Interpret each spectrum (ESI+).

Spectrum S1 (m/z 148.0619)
1. 84.0452 <31> C4H6NO+ (CH2O2 + H2O lost)
2. 84.0822 <2>
3. 102.0559 <21> C4H8NO2+ (CH2O2 lost)
4. 102.0898 <1>
5. 103.0569 <2>
6. 104.0530 <8>
7. 117.9551 <1>
8. 127.1444 <1>
9. 130.0507 <40> C5H8NO3+ (H2O lost)
10. 130.0896 <3>
11. 131.0581 <3>
12. 131.0949 <1>
13. 133.0318 <4>
14. 148.0616 <100> C5H10NO4+ (precursor)
What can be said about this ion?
[M+H]+ of glutamic acid (C5H9NO4); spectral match. C(N)(CCC(=O)O)C(=O)O. Belongs to Organic acids and derivatives > Carboxylic acids and derivatives. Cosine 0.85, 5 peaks. Observed at 0.3 min.

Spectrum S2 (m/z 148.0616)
1. 84.0447 <33> C4H6NO+ (CH2O2 + H2O lost)
2. 84.0826 <1>
3. 87.0274 <1>
4. 102.0554 <26> C4H8NO2+ (CH2O2 lost)
5. 102.0893 <1>
6. 103.0577 <1>
7. 104.0546 <6>
8. 130.0503 <47> C5H8NO3+ (H2O lost)
9. 130.0893 <2>
10. 131.0358 <2>
11. 131.0562 <1>
12. 133.0313 <10>
13. 134.9989 <1>
14. 148.0611 <100> C5H10NO4+ (precursor)
What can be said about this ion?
C5H9NO4, seen as [M+H]+; assigned to glutamic acid, NC(CCC(=O)O)C(=O)O. Likely class: Carboxylic acids and derivatives. (p = 0.95). Observed at 0.3 min.
Structure candidates for C5H9NO4 [M+H]+, most likely first: glutamic acid, NC(CCC(=O)O)C(=O)O, p=95%; not listed, p=5%

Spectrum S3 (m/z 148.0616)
1. 84.0446 <27> C4H6NO+ (CH2O2 + H2O lost)
2. 84.0786 <1>
3. 85.0296 <1>
4. 85.0467 <2>
5. 85.0637 <1>
6. 87.0260 <1>
7. 101.0732 <1>
8. 102.0551 <26> C4H8NO2+ (CH2O2 lost)
9. 104.0536 <9>
10. 130.0512 <49> C5H8NO3+ (H2O lost)
11. 130.0867 <5>
12. 131.0530 <3>
13. 133.0326 <12>
14. 148.0620 <100> C5H10NO4+ (precursor)
Annotation?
C5H9NO4, seen as [M+H]+; assigned to glutamic acid, NC(CCC(=O)O)C(=O)O. Likely class: Carboxylic acids and derivatives. (p = 0.95). Observed at 0.4 min.
Structure candidates for C5H9NO4 [M+H]+, most likely first: glutamic acid, NC(CCC(=O)O)C(=O)O, p=95%; not listed, p=5%

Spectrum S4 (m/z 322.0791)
1. 84.0455 <34> C4H6NO+
2. 130.0506 <35> C5H8NO3+ (C6H8O7 lost)
3. 166.0516 <23> C8H8NO3+ (C3H8O7 lost)
4. 174.0424 <19>
5. 176.0380 <15>
6. 194.0462 <39> C9H8NO4+ (C2H8O6 lost)
7. 212.0562 <100> C9H10NO5+ (C2H6O5 lost)
8. 240.0505 <16> C10H10NO6+ (CH6O4 lost)
9. 258.0637 <86> C10H12NO7+ (CH2O2 + H2O lost)
10. 276.0735 <54> C10H14NO8+ (CH2O2 lost)
11. 286.0553 <41> C11H12NO8+ (2 H2O lost)
12. 304.0686 <69> C11H14NO9+ (H2O lost)
13. 305.0715 <15>
14. 322.0791 <53> C11H16NO10+ (precursor)
Best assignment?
Likely formula C11H15NO10 ([M+H]+, ion C11H16NO10+). Likely class: Carboxylic acids and derivatives. (p = 0.94). Observed at 0.4 min.
Structure candidates for C11H15NO10 [M+H]+, most likely first: O=C(O)CCC(NC(=O)CC(O)(CC(=O)O)C(=O)O)C(=O)O, p=37%; O=C(O)CCC(NC(=O)C(O)(CC(=O)O)CC(=O)O)C(=O)O, p=11%; NC(CCC(=O)O)C(=O)OC(CC(=O)O)(CC(=O)O)C(=O)O, p=6%; not listed, p=46%

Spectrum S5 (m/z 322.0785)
1. 84.0444 <18> C4H6NO+
2. 130.0503 <42> C5H8NO3+ (C6H8O7 lost)
3. 152.0331 <16>
4. 166.0520 <23> C8H8NO3+ (C3H8O7 lost)
5. 176.0392 <27>
6. 194.0474 <81> C9H8NO4+ (C2H8O6 lost)
7. 212.0566 <100> C9H10NO5+ (C2H6O5 lost)
8. 222.0411 <18> C10H8NO5+ (CH8O5 lost)
9. 240.0542 <34>
10. 258.0631 <84> C10H12NO7+ (CH2O2 + H2O lost)
11. 276.0703 <58> C10H14NO8+ (CH2O2 lost)
12. 286.0582 <36> C11H12NO8+ (2 H2O lost)
13. 304.0674 <51> C11H14NO9+ (H2O lost)
14. 322.0746 <47> C11H16NO10+ (precursor)
Identity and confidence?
Likely formula C11H15NO10 ([M+H]+, ion C11H16NO10+). Likely class: Carboxylic acids and derivatives. (p = 0.96). Observed at 0.4 min.
Structure candidates for C11H15NO10 [M+H]+, most likely first: O=C(O)CCC(NC(=O)CC(O)(CC(=O)O)C(=O)O)C(=O)O, p=37%; O=C(O)CCC(NC(=O)C(O)(CC(=O)O)CC(=O)O)C(=O)O, p=11%; NC(CCC(=O)O)C(=O)OC(CC(=O)O)(CC(=O)O)C(=O)O, p=6%; not listed, p=46%

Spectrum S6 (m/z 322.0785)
1. 84.0450 <20> C4H6NO+
2. 102.0546 <26> C4H8NO2+
3. 130.0505 <36> C5H8NO3+ (C6H8O7 lost)
4. 156.0296 <16> C6H6NO4+ (C5H10O6 lost)
5. 166.0497 <28> C8H8NO3+ (C3H8O7 lost)
6. 176.0386 <35>
7. 194.0455 <100> C9H8NO4+ (C2H8O6 lost)
8. 212.0564 <76> C9H10NO5+ (C2H6O5 lost)
9. 240.0527 <49> C10H10NO6+ (CH6O4 lost)
10. 258.0631 <65> C10H12NO7+ (CH2O2 + H2O lost)
11. 276.0713 <71> C10H14NO8+ (CH2O2 lost)
12. 286.0568 <38> C11H12NO8+ (2 H2O lost)
13. 304.0685 <39> C11H14NO9+ (H2O lost)
14. 322.0764 <25> C11H16NO10+ (precursor)
Best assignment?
Likely formula C11H15NO10 ([M+H]+, ion C11H16NO10+). Likely class: Carboxylic acids and derivatives. (p = 0.97). Observed at 0.4 min.
Structure candidates for C11H15NO10 [M+H]+, most likely first: O=C(O)CCC(NC(=O)CC(O)(CC(=O)O)C(=O)O)C(=O)O, p=37%; O=C(O)CCC(NC(=O)C(O)(CC(=O)O)CC(=O)O)C(=O)O, p=11%; NC(CCC(=O)O)C(=O)OC(CC(=O)O)(CC(=O)O)C(=O)O, p=6%; not listed, p=46%

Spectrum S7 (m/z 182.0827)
1. 93.0702 <6> C7H9+ (C2H3NO3 lost)
2. 97.9687 <7>
3. 113.9642 <11>
4. 119.0491 <15> C8H7O+ (CH5NO2 lost)
5. 123.0445 <21> C7H7O2+ (C2H5NO lost)
6. 131.9749 <11>
7. 136.0769 <100> C8H10NO+ tyrosine immonium
8. 141.9590 <27>
9. 157.9763 <9>
10. 159.9694 <66>
11. 165.0555 <69> C9H9O3+ (NH3 lost)
12. 166.0643 <7>
13. 177.9811 <10>
14. 182.0826 <96> C9H12NO3+ (precursor)
Which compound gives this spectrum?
C9H11NO3, seen as [M+H]+; assigned to Tyrosine, NC(Cc1ccc(O)cc1)C(=O)O. Likely class: Carboxylic acids and derivatives. (p = 0.93). Observed at 0.5 min.
Structure candidates for C9H11NO3 [M+H]+, most likely first: Tyrosine, NC(Cc1ccc(O)cc1)C(=O)O, p=93%; not listed, p=7%

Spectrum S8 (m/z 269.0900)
1. 119.0350 <1>
2. 136.0629 <52>
3. 137.0468 <100> C5H5N4O+ (C5H8O4 lost)
4. 138.0498 <7>
5. 152.0562 <1>
Which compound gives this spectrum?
C10H12N4O5, seen as [M+H]+; assigned to Inosine, O=c1nc[nH]c2c1ncn2C1OC(CO)C(O)C1O. Likely class: Purine nucleosides. (p = 0.91). Observed at 0.5 min.
Structure candidates for C10H12N4O5 [M+H]+, most likely first: Inosine, O=c1nc[nH]c2c1ncn2C1OC(CO)C(O)C1O, p=91%; not listed, p=9%

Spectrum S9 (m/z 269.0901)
1. 136.0626 <34> C4H10NO4+ (C6H3N3O lost)
2. 137.0467 <100> C5H5N4O+ (C5H8O4 lost)
3. 138.0513 <7>
Best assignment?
C10H12N4O5, seen as [M+H]+; assigned to Inosine, O=c1nc[nH]c2c1ncn2C1OC(CO)C(O)C1O. (p = 0.91). Observed at 0.5 min.
Structure candidates for C10H12N4O5 [M+H]+, most likely first: Inosine, O=c1nc[nH]c2c1ncn2C1OC(CO)C(O)C1O, p=91%; not listed, p=9%

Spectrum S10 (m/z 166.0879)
1. 103.0454 <2>
2. 107.0503 <1>
3. 119.0739 <1>
4. 120.0817 <100> C8H10N+ phenylalanine immonium
5. 121.0844 <9>
6. 131.0508 <4> C9H7O+ (H2O + NH3 lost)
7. 144.0004 <1>
8. 149.0426 <1>
9. 149.0611 <3>
10. 166.0878 <56> C9H12NO2+ (precursor)
What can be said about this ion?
C9H11NO2, seen as [M+H]+; assigned to Phenylalanine, NC(Cc1ccccc1)C(=O)O. Likely class: Carboxylic acids and derivatives. (p = 0.93). Observed at 0.9 min.
Structure candidates for C9H11NO2 [M+H]+, most likely first: Phenylalanine, NC(Cc1ccccc1)C(=O)O, p=93%; not listed, p=7%

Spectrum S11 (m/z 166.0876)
1. 89.0609 <3>
2. 91.0571 <5>
3. 102.9729 <4>
4. 120.0818 <100> C8H10N+ (CH2O2 lost)
5. 121.0872 <4>
6. 125.9875 <8>
7. 136.9556 <10>
8. 144.9674 <4>
9. 147.1199 <3>
10. 148.9770 <5>
11. 149.0254 <3>
12. 163.9411 <4>
13. 164.0352 <3>
14. 166.0870 <69> C9H12NO2+ (precursor)
Which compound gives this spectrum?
Likely formula C9H11NO2 ([M+H]+, ion C9H12NO2+). (p = 0.92). Observed at 1.1 min.

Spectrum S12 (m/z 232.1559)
1. 85.0275 <35> C4H5O2+ (C7H17NO2 lost)
2. 102.0540 <3> C4H8NO2+ (C7H14O2 lost)
3. 115.9523 <5>
4. 117.0539 <3> C5H9O3+ (C6H13NO lost)
5. 118.9415 <3>
6. 144.1040 <9> C7H14NO2+ (C4H8O2 lost)
7. 145.9627 <5>
8. 162.9622 <6>
9. 168.0924 <5>
10. 173.0832 <16> C8H13O4+ (C3H9N lost)
11. 184.0025 <4>
12. 190.9729 <5>
13. 212.8862 <3>
14. 232.1560 <100> C11H22NO4+ (precursor)
Annotation?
[M+H]+ of CAR 4:0, C11H21NO4 (rule-based lipid annotation). The spectrum gives chain length, not branching or attachment site. Observed at 1.5 min.

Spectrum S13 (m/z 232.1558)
1. 85.0275 <26> C4H5O2+ (C7H17NO2 lost)
2. 116.0704 <3> C5H10NO2+ (C6H12O2 lost)
3. 133.9677 <2>
4. 144.1028 <7> C7H14NO2+ (C4H8O2 lost)
5. 159.0455 <3>
6. 166.0903 <3>
7. 173.0773 <7>
8. 176.0472 <3>
9. 177.1131 <3> C8H17O4+ (C3H5N lost)
10. 190.9651 <4>
11. 207.9680 <3>
12. 208.9648 <4>
13. 209.9602 <3>
14. 232.1568 <100> C11H22NO4+ (precursor)
Which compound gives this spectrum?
Ion formula C11H22NO4+; adduct and structure open. (p = 0.91). Observed at 1.5 min.

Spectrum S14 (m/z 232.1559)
1. 85.0283 <31> C4H5O2+ (C7H17NO2 lost)
2. 86.0315 <1>
3. 86.0966 <2>
4. 134.0156 <1>
5. 144.0988 <1>
6. 145.0003 <2>
7. 173.0811 <15> C8H13O4+ (C3H9N lost)
8. 174.0844 <1>
9. 175.0848 <1>
10. 179.9737 <1>
11. 180.9805 <2>
12. 214.1312 <1>
13. 215.0460 <1>
14. 232.1566 <100> C11H22NO4+ (precursor)
Annotation?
Lipid CAR 4:0 (C11H21NO4, [M+H]+), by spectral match. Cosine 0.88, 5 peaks. Observed at 1.5 min.

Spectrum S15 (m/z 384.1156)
1. 133.0822 <2>
2. 136.0637 <7>
3. 148.0619 <5>
4. 161.0461 <3>
5. 162.0778 <15>
6. 188.0587 <16> C8H6N5O+ (C6H12O7 lost)
7. 189.0626 <3>
8. 192.0524 <11>
9. 206.0674 <6>
10. 234.0633 <9>
11. 252.0740 <100> C9H10N5O4+ (C5H8O4 lost)
12. 253.0770 <5>
13. 351.7817 <2>
14. 384.1176 <71> C14H18N5O8+ (precursor)
What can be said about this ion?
[M+H]+, C14H17N5O8, n1(C2OC(CO)C(O)C2O)cnc2c(NC(CC(=O)O)C(=O)O)ncnc21, S-N6-succinyladenosine [level 2]. (Nucleosides, nucleotides, and analogues > Purine nucleosides). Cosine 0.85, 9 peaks. Observed at 1.5 min.

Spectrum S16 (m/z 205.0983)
1. 117.0691 <2>
2. 118.0681 <9>
3. 119.0714 <2>
4. 132.0814 <4> C9H10N+ (C2H3NO2 lost)
5. 143.0754 <4>
6. 144.0815 <9> C10H10N+ (CH3NO2 lost)
7. 146.0612 <30> C9H8NO+ (C2H5NO lost)
8. 147.0640 <3>
9. 159.0921 <6> C10H11N2+ (CH2O2 lost)
10. 160.0796 <2>
11. 170.0622 <2> C11H8NO+ (H2O + NH3 lost)
12. 188.0721 <100> C11H10NO2+ (NH3 lost)
13. 189.0766 <8>
14. 205.0977 <22> C11H13N2O2+ (precursor)
Best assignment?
Level 2: Tryptophan | C11H12N2O2 | [M+H]+ | NC(Cc1c[nH]c2ccccc12)C(=O)O The isomer O=C(O)CNCc1c[nH]c2ccccc12 fits about as well. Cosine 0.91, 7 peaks. Observed at 1.5 min.

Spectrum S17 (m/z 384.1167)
1. 133.0486 <1>
2. 136.0643 <6>
3. 137.0632 <1>
4. 148.0633 <2> C6H6N5+
5. 162.0791 <16> C7H8N5+
6. 163.0843 <2>
7. 188.0571 <11>
8. 192.0541 <10>
9. 206.0688 <5>
10. 234.0639 <8>
11. 252.0746 <100> C9H10N5O4+ (C5H8O4 lost)
12. 253.0762 <9>
13. 254.0805 <1>
14. 384.1171 <53> C14H18N5O8+ (precursor)
Which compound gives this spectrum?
Putatively S-N6-succinyladenosine (C14H17N5O8, [M+H]+): O=C(O)CC(Nc1ncnc2c1ncn2C1OC(CO)C(O)C1O)C(=O)O. Class: Purine nucleosides. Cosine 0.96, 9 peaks. Observed at 1.6 min.

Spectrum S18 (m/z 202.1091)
1. 96.0833 <3>
2. 98.0617 <3> C5H8NO+ (C4H8O3 lost)
3. 114.0917 <5> C6H12NO+ (C3H4O3 lost)
4. 116.0714 <5> C5H10NO2+ (C4H6O2 lost)
5. 124.0769 <6> C7H10NO+ (C2H6O3 lost)
6. 138.0943 <5>
7. 144.0675 <22> C6H10NO3+ (C3H6O lost)
8. 145.0678 <4>
9. 156.1023 <12> C8H14NO2+ (CH2O2 lost)
10. 158.0451 <3> C6H8NO4+ (C3H8 lost)
11. 158.0810 <14> C7H12NO3+ (C2H4O lost)
12. 160.0988 <5> C7H14NO3+ (C2H2O lost)
13. 184.0999 <8>
14. 202.1084 <100> C9H16NO4+ (precursor)
Identity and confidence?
Ion formula C9H16NO4+; adduct and structure open. (p = 0.91). Observed at 1.8 min.

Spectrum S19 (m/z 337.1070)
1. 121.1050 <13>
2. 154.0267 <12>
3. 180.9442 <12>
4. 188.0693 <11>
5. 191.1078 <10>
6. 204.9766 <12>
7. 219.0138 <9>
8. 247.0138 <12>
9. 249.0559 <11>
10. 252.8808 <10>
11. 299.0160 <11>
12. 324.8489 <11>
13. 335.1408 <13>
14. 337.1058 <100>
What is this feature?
No confident match or formula. Observed at 2.3 min.

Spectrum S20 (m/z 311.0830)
1. 92.0507 <3> C6H6N+
2. 108.0456 <7> C6H6NO+
3. 154.0616 <3> C6H8N3O2+ (C6H7NO2S lost)
4. 155.0703 <4> C8H11O3+ (C4H4N4OS lost)
5. 156.0125 <24> C6H6NO2S+ (C6H9N3O2 lost)
6. 156.0781 <42> C6H10N3O2+ (C6H5NO2S lost)
7. 157.0142 <4>
8. 157.0805 <2>
9. 173.0610 <3>
10. 218.0242 <4> C6H8N3O4S+ (C6H7N lost)
11. 230.0771 <1>
12. 245.1068 <9> C12H13N4O2+ (H2O2S lost)
13. 246.1081 <2>
14. 311.0822 <100> C12H15N4O4S+ (precursor)
Identity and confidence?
[M+H]+ of C12H14N4O4S: Sulfadimethoxine, COc1cc(NS(=O)(=O)c2ccc(N)cc2)nc(OC)n1, or an isomer much like it. Likely class: Benzene and substituted derivatives. (p = 1.00). Observed at 2.4 min.
Structure candidates for C12H14N4O4S [M+H]+, most likely first: Sulfadimethoxine, COc1cc(NS(=O)(=O)c2ccc(N)cc2)nc(OC)n1, p=40%; sulphamoprine, COc1cc(OC)nc(NS(=O)(=O)c2ccc(N)cc2)n1, p=9%; Sulfadoxine, COc1ncnc(NS(=O)(=O)c2ccc(N)cc2)c1OC, p=5%; not listed, p=46%

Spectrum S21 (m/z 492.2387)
1. 129.0669 <3> C5H9N2O2+
2. 130.0335 <8> C5H8NOS+
3. 144.0120 <6> C5H6NO2S+
4. 148.0436 <11> C5H10NO2S+
5. 216.0333 <15> C8H10NO4S+
6. 234.0448 <9> C8H12NO5S+
7. 260.1693 <18> C13H26NO2S+
8. 261.1733 <4>
9. 346.1663 <4>
10. 363.1963 <62> C16H31N2O5S+ (C5H7NO3 lost)
11. 364.1992 <10>
12. 417.2046 <18> C19H33N2O6S+ (C2H5NO2 lost)
13. 418.2106 <4>
14. 492.2383 <100> C21H38N3O8S+ (precursor)
Annotation?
Likely formula C21H37N3O8S ([M+H]+, ion C21H38N3O8S+). Likely class: Carboxylic acids and derivatives. (p = 0.95). Observed at 2.6 min.

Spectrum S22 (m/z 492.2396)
1. 105.0016 <7> C3H5O2S+
2. 113.0056 <5> C5H5OS+
3. 130.0349 <6>
4. 130.0503 <6> C5H8NO3+
5. 148.0419 <12> C5H10NO2S+
6. 216.0320 <5>
7. 234.0479 <9>
8. 260.1685 <11> C13H26NO2S+
9. 346.1671 <10>
10. 363.1958 <67> C16H31N2O5S+ (C5H7NO3 lost)
11. 364.1997 <8>
12. 365.2113 <4>
13. 417.2109 <19>
14. 492.2387 <100> C21H38N3O8S+ (precursor)
What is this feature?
Likely formula C21H37N3O8S ([M+H]+, ion C21H38N3O8S+). Likely class: Carboxylic acids and derivatives. (p = 0.91). Observed at 2.6 min.

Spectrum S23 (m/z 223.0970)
1. 113.9649 <6>
2. 123.0626 <5>
3. 135.0467 <5>
4. 136.9546 <9>
5. 149.0237 <100> C8H5O3+ (C4H10O lost)
6. 150.0230 <6>
7. 159.9670 <8>
8. 167.0347 <24> C8H7O4+ (C4H8 lost)
9. 182.9476 <9>
10. 182.9939 <12>
11. 200.9698 <10>
12. 207.0149 <9>
13. 213.0309 <10>
14. 223.0958 <6> C12H15O4+ (precursor)
Which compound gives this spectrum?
Likely formula C12H14O4 ([M+H]+, ion C12H15O4+). (p = 0.91). Observed at 2.8 min.
Structure candidates for C12H14O4 [M+H]+, most likely first: Diethyl phthalate, CCOC(=O)c1ccccc1C(=O)OCC, p=11%; not listed, p=89%

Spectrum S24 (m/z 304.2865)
1. 85.1050 <1>
2. 86.0608 <2> C4H8NO+
3. 118.0876 <2> C5H12NO2+ (C12H26O lost)
4. 122.0813 <13> C4H12NO3+ (C13H26 lost)
5. 137.0952 <1> C9H13O+ (C8H25NO2 lost)
6. 140.0316 <1>
7. 169.0191 <1>
8. 226.1036 <1>
9. 247.0111 <1>
10. 250.0779 <1>
11. 256.2657 <3> C16H34NO+ (CH4O2 lost)
12. 258.2806 <1> C16H36NO+ (CH2O2 lost)
13. 302.2729 <1>
14. 304.2866 <100> C17H38NO3+ (precursor)
Identity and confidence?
Ion formula C17H38NO3+; adduct and structure open. (p = 0.91). Observed at 3.1 min.
Structure candidates for C17H37NO3 [M+H]+, most likely first: N,N-bis(2-hydroxyethyl)tridecan-1-amine oxide, CCCCCCCCCCCCC[N+]([O-])(CCO)CCO, p=38%; not listed, p=62%

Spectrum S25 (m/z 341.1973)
1. 83.0491 <4> C5H7O+
2. 107.0499 <10> C7H7O+
3. 119.0717 <5> C5H11O3+
4. 147.0807 <13> C10H11O+ (C8H18O5 lost)
5. 149.0608 <50> C9H9O2+ (C9H20O4 lost)
6. 163.0707 <5>
7. 163.1135 <68> C11H15O+ (C7H14O5 lost)
8. 164.1164 <18>
9. 267.1243 <100> C14H19O5+ (C4H10O lost)
10. 268.1269 <15>
11. 285.1344 <75> C14H21O6+ (C4H8 lost)
12. 286.1379 <15>
13. 323.1865 <32> C18H27O5+ (H2O lost)
14. 324.1927 <5>
What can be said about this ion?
Likely formula C18H28O6 ([M+H]+, ion C18H29O6+). (p = 0.98). Observed at 3.2 min.
Structure candidates for C18H28O6 [M+H]+, most likely first: CC(C)(C)c1cc(CCC(=O)OCC(CO)(CO)CO)ccc1O (in silico), p=21%; not listed, p=79%

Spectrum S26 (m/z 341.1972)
1. 101.0596 <6> C5H9O2+
2. 107.0505 <12> C7H7O+
3. 147.0808 <12> C10H11O+ (C8H18O5 lost)
4. 149.0615 <55> C9H9O2+ (C9H20O4 lost)
5. 150.0638 <7>
6. 163.1124 <86> C11H15O+ (C7H14O5 lost)
7. 164.1160 <10>
8. 205.1246 <10> C13H17O2+ (C5H12O4 lost)
9. 264.1190 <6>
10. 267.1225 <100> C14H19O5+ (C4H10O lost)
11. 268.1277 <11>
12. 285.1346 <45> C14H21O6+ (C4H8 lost)
13. 286.1497 <11>
14. 323.1880 <34> C18H27O5+ (H2O lost)
Identity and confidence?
Likely formula C18H28O6 ([M+H]+, ion C18H29O6+). (p = 0.96). Observed at 3.2 min.
Structure candidates for C18H28O6 [M+H]+, most likely first: CC(C)(C)c1cc(CCC(=O)OCC(CO)(CO)CO)ccc1O (in silico), p=21%; not listed, p=79%

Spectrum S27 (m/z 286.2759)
1. 86.0612 <1>
2. 100.0761 <2>
3. 268.2655 <78> C17H34NO+ (H2O lost)
4. 269.2674 <14>
5. 270.2713 <2>
6. 286.2760 <100> C17H36NO2+ (precursor)
Best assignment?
Likely formula C17H35NO2 ([M+H]+, ion C17H36NO2+). (p = 0.91). Observed at 3.2 min.

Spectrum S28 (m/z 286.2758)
1. 86.0581 <1>
2. 100.0759 <2>
3. 268.2645 <69> C17H34NO+ (H2O lost)
4. 269.2687 <14>
5. 270.2726 <2>
6. 286.2757 <100> C17H36NO2+ (precursor)
Which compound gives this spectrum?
Likely formula C17H35NO2 ([M+H]+, ion C17H36NO2+). (p = 0.91). Observed at 3.3 min.

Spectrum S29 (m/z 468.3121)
1. 86.0988 <4>
2. 104.1076 <2>
3. 116.9993 <1>
4. 124.9998 <7> C2H6O4P+
5. 184.0298 <3>
6. 184.0750 <100>
7. 185.0772 <8>
8. 186.0783 <1>
9. 285.2468 <3>
10. 329.1505 <1>
11. 435.7050 <1>
12. 450.3008 <1>
13. 468.3099 <44> C22H47NO7P+ (precursor)
Identity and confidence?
Ion formula C22H47NO7P+; adduct and structure open. Likely class: Glycerophospholipids. (p = 1.00). Observed at 3.3 min.

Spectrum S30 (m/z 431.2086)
1. 107.0844 <5> C8H11+
2. 119.0863 <62> C9H11+
3. 120.0881 <5>
4. 129.0559 <8> C6H9O3+
5. 133.0657 <100> C9H9O+
6. 134.0725 <7>
7. 135.0817 <29> C9H11O+
8. 147.0658 <8> C6H11O4+
9. 151.0760 <12> C9H11O2+
10. 279.1254 <9> C15H19O5+ (C9H12O2 lost)
11. 281.1439 <7>
12. 297.1350 <33> C15H21O6+ (C9H10O lost)
13. 298.1375 <6>
14. 415.2126 <30>
Annotation?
Likely formula C24H30O7 ([M+H]+, ion C24H31O7+). (p = 0.92). Observed at 3.3 min.

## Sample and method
Species: Mus musculus
Mass spectrometer: Bruker impact HD (Q-TOF)
This injection: material: fetal brain; time: embryonic day 17.5
Title: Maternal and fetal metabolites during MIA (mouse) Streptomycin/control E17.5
